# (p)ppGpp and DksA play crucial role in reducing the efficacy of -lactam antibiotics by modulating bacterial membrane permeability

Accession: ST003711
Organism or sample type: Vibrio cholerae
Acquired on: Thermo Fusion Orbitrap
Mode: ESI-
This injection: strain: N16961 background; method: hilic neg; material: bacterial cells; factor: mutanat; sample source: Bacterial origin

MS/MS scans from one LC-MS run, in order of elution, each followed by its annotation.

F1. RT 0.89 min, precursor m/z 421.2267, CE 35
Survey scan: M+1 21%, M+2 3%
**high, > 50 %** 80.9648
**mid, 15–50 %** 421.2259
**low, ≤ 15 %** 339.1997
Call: Ion C20H37O7S-, likely [M-H]- of C20H38O7S; structure open. Confidence 0.98.
Possible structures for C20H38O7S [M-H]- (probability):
- Docusate, CCCCC(CC)COC(=O)CC(C(=O)OCC(CC)CCCC)S(=O)(=O)O (0.30)
- 1,4-dioctoxy-1,4-dioxobutane-2-sulfonic acid, CCCCCCCCOC(=O)CC(C(=O)OCCCCCCCC)S(=O)(=O)O (0.08)
- CC(COC(=O)CC(C(=O)OCC(C)CC(C)(C)C)S(=O)(=O)O)CC(C)(C)C (0.07)
- 1,4-di(octan-4-yloxy)-1,4-dioxobutane-2-sulfonic acid, CCCCC(CCC)OC(=O)CC(C(=O)OC(CCC)CCCC)S(=O)(=O)O (0.04)
- 2,3-bis(2-ethylhexyl)-2-sulfobutanedioic acid, CCCCC(CC)CC(C(=O)O)C(CC(CC)CCCC)(C(=O)O)S(=O)(=O)O (0.04)
- other (0.47)
Annotated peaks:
- 80.9648 HO3S-
- 421.2259 precursor

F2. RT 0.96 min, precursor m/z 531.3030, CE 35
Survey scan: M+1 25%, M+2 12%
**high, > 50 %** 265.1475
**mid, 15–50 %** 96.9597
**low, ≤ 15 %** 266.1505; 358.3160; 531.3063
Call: Composition C24H51O8S2-; not identified further. Class: Organic sulfuric acids and derivatives. Confidence 0.99.
Annotated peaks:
- 96.9597 HO4S-
- 265.1475 C12H25O4S-
- 531.3063 precursor

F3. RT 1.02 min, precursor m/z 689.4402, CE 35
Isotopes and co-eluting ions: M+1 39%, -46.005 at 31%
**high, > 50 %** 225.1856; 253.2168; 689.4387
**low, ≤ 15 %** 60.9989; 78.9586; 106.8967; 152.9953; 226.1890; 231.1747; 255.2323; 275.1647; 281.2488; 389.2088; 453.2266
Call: phosphatidylglycerol (or its isomer BMP); PG 14:1_16:1; C36H67O10P; [M-H]-.
Annotated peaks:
- 78.9586 O3P-
- 152.9953 C3H6O5P-
- 225.1856 C14H25O2-
- 253.2168 C16H29O2-
- 255.2323 C16H31O2-
- 275.1647 C17H23O3-
- 689.4387 precursor

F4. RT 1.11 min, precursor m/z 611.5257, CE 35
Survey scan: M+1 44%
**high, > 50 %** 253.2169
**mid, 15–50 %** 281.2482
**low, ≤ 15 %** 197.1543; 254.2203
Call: Level 4: C37H71O6-.
Annotated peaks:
- 253.2169 C16H29O2-
- 281.2482 C18H33O2-

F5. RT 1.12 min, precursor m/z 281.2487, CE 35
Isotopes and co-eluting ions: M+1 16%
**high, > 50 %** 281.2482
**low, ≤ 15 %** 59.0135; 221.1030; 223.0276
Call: Composition C18H33O2-; not identified further. May be an in-source fragment. Confidence 0.92.
Annotated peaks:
- 59.0135 C2H3O2-
- 281.2482 precursor

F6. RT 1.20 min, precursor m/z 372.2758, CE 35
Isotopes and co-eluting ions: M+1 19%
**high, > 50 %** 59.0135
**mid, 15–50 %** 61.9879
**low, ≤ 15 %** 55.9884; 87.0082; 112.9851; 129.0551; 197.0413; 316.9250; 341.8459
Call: Composition C20H38NO5-; not identified further. Confidence 0.98.
Annotated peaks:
- 59.0135 C2H3O2-
- 87.0082 C3H3O3-
- 129.0551 C6H9O3-

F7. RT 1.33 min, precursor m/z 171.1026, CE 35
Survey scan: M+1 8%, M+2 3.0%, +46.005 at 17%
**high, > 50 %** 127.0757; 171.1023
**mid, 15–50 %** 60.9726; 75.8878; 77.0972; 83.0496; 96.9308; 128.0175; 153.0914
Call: Composition C9H15O3-; not identified further. Confidence 0.96.
Annotated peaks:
- 83.0496 C5H7O- loss of C4H8O2
- 127.0757 C7H11O2- loss of C2H4O
- 153.0914 C9H13O2- loss of H2O
- 171.1023 precursor

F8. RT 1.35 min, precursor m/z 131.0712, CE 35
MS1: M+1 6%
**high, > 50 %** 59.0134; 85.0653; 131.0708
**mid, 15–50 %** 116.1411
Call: Composition C6H11O3-; not identified further. Confidence 1.00.
Annotated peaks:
- 59.0134 C2H3O2- loss of C4H8O
- 85.0653 C5H9O- loss of CH2O2
- 131.0708 precursor

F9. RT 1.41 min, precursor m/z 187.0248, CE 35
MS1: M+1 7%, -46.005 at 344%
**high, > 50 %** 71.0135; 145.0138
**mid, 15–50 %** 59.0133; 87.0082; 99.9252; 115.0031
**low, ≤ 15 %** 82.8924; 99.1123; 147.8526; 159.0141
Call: Composition C7H7O6-; not identified further. Confidence 0.98.
Annotated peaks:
- 59.0133 C2H3O2-
- 71.0135 C3H3O2-
- 87.0082 C3H3O3-
- 115.0031 C4H3O4- loss of C3H4O2
- 145.0138 C5H5O5- loss of C2H2O

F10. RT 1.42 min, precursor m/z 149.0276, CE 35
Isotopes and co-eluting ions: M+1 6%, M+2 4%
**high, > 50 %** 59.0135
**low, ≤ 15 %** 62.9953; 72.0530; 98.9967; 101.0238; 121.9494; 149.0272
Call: Ion C5H9O3S-, likely [M-H]- of C5H10O3S; structure open. Confidence 0.83.
Annotated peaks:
- 59.0135 C2H3O2- loss of C3H6OS
- 149.0272 precursor

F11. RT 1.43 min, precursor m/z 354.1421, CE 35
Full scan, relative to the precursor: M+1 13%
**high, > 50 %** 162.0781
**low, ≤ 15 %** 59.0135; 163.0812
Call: Ion C14H20N5O6-, likely [M+CH3COO]- of C12H17N5O4; structure open. Confidence 0.75.
Possible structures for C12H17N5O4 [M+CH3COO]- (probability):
- N6,N6-Dimethyladenosine, CN(C)c1ncnc2c1ncn2C1OC(CO)C(O)C1O (0.18)
- n6-ethyladenosine, CCNc1ncnc2c1ncn2C1OC(CO)C(O)C1O (0.04)
- other (0.78)
Annotated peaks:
- 59.0135 C2H3O2-
- 162.0781 C7H8N5-

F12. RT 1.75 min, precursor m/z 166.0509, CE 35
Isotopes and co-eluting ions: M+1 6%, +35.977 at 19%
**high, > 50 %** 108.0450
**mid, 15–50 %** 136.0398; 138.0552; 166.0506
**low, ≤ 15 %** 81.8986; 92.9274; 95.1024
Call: Composition C8H8NO3-; not identified further. Confidence 1.00.
Annotated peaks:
- 108.0450 C6H6NO- loss of C2H2O2
- 136.0398 C7H6NO2- loss of CH2O
- 138.0552 C7H8NO2- loss of CO
- 166.0506 precursor
